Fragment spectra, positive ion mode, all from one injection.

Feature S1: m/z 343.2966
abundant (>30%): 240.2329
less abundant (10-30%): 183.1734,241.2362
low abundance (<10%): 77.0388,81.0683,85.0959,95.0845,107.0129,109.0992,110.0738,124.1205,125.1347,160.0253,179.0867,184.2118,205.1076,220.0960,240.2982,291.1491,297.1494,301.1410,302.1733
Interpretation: Composition C19H39N2O3+; not identified further. Class: Carboxylic acids and derivatives. Estimated probability 0.97. RT = 330 s.
Peak formulas, by exact mass: 95.0845: C7H11+ | 183.1734: C12H23O+ | 240.2329: C15H30NO+

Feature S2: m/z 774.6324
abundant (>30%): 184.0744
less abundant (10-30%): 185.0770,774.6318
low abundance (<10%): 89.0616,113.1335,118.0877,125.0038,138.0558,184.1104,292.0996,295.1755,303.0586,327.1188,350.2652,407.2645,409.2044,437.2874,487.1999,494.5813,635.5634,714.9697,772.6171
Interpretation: ether phosphatidylcholine; PC O-36:1; C44H88NO7P; [M+H]+. Sum composition; the individual chains are not resolved. RT = 481 s.
Peak formulas, by exact mass: 138.0558: C7H8NO2+ | 184.0744: C12H10NO+ | 184.1104: C6H19NO3P+ | 774.6318: C44H89NO7P+ (precursor)

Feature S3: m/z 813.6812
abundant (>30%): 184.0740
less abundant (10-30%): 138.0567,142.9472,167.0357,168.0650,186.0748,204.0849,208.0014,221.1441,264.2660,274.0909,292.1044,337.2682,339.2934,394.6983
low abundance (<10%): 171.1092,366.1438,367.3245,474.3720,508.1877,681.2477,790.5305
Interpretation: Lipid: SM 42:2;O2 (C47H93N2O6P, [M+H]+). Sum composition; the individual chains are not resolved. RT = 429 s.
Peak formulas, by exact mass: 168.0650: C8H10NO3+ | 184.0740: C5H15NO4P+ | 474.3720: C26H53NO4P+

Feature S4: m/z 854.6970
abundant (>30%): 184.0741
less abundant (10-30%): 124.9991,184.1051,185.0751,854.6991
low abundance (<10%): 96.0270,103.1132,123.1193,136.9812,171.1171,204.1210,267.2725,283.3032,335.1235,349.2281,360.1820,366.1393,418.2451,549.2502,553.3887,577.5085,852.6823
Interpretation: Lipid: PC O-42:3 (C50H96NO7P, [M+H]+). RT = 486 s.
Peak formulas, by exact mass: 124.9991: C2H6O4P+ | 171.1171: C13H15+ | 184.0741: C5H15NO4P+ | 335.1235: C14H24O7P+ | 854.6991: C50H97NO7P+ (precursor)

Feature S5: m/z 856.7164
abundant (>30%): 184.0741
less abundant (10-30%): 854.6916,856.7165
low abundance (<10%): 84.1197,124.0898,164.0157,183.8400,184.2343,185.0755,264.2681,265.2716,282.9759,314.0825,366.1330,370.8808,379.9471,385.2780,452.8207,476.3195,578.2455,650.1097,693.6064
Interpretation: Lipid: PC O-42:2 (C50H98NO7P, [M+H]+). Only the total of carbons and double bonds is known. RT = 796 s.
Peak formulas, by exact mass: 184.0741: C5H15NO4P+ | 856.7165: C50H99NO7P+ (precursor)

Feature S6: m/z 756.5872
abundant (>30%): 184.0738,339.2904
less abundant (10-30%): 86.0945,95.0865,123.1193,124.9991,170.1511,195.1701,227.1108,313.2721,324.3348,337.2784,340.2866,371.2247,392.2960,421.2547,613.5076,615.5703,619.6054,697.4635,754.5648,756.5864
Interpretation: Precursor ion composition C43H83NO7P+; no structure assigned. RT = 482 s.
Peak formulas, by exact mass: 95.0865: C7H11+ | 124.9991: C2H6O4P+ | 184.0738: C5H15NO4P+ | 313.2721: C19H37O3+ | 339.2904: C21H39O3+ | 392.2960: C27H38NO+ | 615.5703: C41H75O3+ | 619.6054: C41H79O3+ | 756.5864: C43H83NO7P+ (precursor)

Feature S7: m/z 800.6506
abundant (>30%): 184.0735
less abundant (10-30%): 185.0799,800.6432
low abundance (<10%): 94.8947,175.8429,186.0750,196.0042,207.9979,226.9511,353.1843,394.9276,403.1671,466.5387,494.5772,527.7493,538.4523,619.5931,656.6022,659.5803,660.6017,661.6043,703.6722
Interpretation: [M+H]+ of PC O-38:2, C46H90NO7P (rule-based lipid annotation). Sum composition; the individual chains are not resolved. RT = 793 s.
Peak formulas, by exact mass: 184.0735: C5H15NO4P+ | 185.0799: C9H13O4+ | 660.6017: C39H83NO4P+ | 800.6432: C46H91NO7P+ (precursor)

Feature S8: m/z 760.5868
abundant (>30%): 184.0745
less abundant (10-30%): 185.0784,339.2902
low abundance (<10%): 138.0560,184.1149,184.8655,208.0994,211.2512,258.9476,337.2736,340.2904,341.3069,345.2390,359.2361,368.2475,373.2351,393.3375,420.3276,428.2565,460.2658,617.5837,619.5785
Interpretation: Level 3: PC 34:1 | C42H82NO8P | [M+H]+. RT = 506 s.
Peak formulas, by exact mass: 184.0745: C12H10NO+ | 337.2736: C21H37O3+ | 339.2902: C21H39O3+ | 393.3375: C25H45O3+ | 617.5837: C41H77O3+ | 619.5785: C37H80O4P+

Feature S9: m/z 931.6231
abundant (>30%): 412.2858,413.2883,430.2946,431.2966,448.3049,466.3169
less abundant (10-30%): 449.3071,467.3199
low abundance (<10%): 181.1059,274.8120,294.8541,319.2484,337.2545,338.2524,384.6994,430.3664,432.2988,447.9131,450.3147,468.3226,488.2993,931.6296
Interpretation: Composition C52H87N2O12+; not identified further. Class: Steroids and steroid derivatives. Estimated probability 1.00. RT = 304 s.
Peak formulas, by exact mass: 338.2524: C16H36NO6+ | 412.2858: C26H38NO3+ | 430.2946: C26H40NO4+ | 448.3049: C26H42NO5+ | 466.3169: C26H44NO6+ | 488.2993: C28H42NO6+ | 931.6296: C52H87N2O12+ (precursor)

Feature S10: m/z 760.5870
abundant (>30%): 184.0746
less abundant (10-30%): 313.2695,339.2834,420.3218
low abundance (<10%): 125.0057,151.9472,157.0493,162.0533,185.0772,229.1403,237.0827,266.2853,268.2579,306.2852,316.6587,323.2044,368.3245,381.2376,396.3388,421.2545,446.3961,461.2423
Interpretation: Level 3: PC 34:1 | C42H82NO8P | [M+H]+. RT = 475 s.
Peak formulas, by exact mass: 157.0493: C7H9O4+ | 184.0746: C12H10NO+ | 266.2853: C18H36N+ | 381.2376: C18H38O6P+ | 420.3218: C22H47NO4P+

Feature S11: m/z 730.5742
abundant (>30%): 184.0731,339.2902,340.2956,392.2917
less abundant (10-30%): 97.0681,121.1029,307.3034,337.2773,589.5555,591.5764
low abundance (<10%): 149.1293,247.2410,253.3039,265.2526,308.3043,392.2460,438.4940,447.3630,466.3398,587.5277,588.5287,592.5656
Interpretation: Composition C41H81NO7P+; not identified further. Estimated probability 0.99. RT = 553 s.
Peak formulas, by exact mass: 184.0731: C5H15NO4P+ | 247.2410: C18H31+ | 265.2526: C18H33O+ | 337.2773: C24H35N+• | 339.2902: C21H39O3+ | 589.5555: C39H73O3+ | 592.5656: C38H74NO3+

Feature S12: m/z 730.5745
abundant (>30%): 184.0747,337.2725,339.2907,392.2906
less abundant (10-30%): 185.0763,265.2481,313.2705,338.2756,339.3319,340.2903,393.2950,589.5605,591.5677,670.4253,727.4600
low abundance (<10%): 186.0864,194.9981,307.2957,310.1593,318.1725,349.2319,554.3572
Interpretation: Composition C41H81NO7P+; not identified further. Class: Glycerophospholipids. Estimated probability 0.92. RT = 583 s.
Peak formulas, by exact mass: 184.0747: C12H10NO+ | 337.2725: C21H37O3+ | 339.2907: C21H39O3+ | 392.2906: C20H43NO4P+ | 591.5677: C39H75O3+

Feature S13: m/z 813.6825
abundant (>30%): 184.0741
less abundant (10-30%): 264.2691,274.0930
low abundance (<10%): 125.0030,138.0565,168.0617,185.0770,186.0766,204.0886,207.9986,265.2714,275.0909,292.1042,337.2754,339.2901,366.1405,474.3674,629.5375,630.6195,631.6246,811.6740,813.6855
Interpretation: sphingomyelin; SM 42:2;O2; C47H93N2O6P; [M+H]+. RT = 506 s.
Peak formulas, by exact mass: 184.0741: C5H15NO4P+ | 264.2691: C18H34N+ | 474.3674: C26H53NO4P+ | 630.6195: C42H80NO2+ | 813.6855: C47H94N2O6P+ (precursor)

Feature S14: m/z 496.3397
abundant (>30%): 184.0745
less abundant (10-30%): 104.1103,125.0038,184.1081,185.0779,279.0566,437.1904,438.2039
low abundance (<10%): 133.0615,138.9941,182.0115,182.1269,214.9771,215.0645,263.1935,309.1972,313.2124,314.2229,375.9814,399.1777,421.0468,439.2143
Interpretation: Composition C24H51NO7P+; not identified further. Class: Glycerophospholipids. Estimated probability 0.97. RT = 374 s.
Peak formulas, by exact mass: 184.0745: C12H10NO+ | 313.2124: C14H34O5P+

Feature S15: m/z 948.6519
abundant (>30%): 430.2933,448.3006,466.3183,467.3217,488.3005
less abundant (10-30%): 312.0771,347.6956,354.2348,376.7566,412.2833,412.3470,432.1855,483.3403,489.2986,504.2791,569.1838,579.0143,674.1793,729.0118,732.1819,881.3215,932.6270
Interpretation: Composition C52H90N3O12+; not identified further. This ion alone may not settle the call. Estimated probability 0.98. RT = 306 s.
Peak formulas, by exact mass: 312.0771: C19H10N3O2+ | 412.2833: C26H38NO3+ | 412.3470: C27H44N2O+• | 432.1855: C19H30NO10+ | 483.3403: C26H47N2O6+ | 488.3005: C28H42NO6+ | 932.6270: C52H88N2O12+•

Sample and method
Species named by the depositors: Pseudomonas aeruginosa group
MS platform: maXis
This injection: material: sputum (uncultured)
Study: WinCF pH Experiments
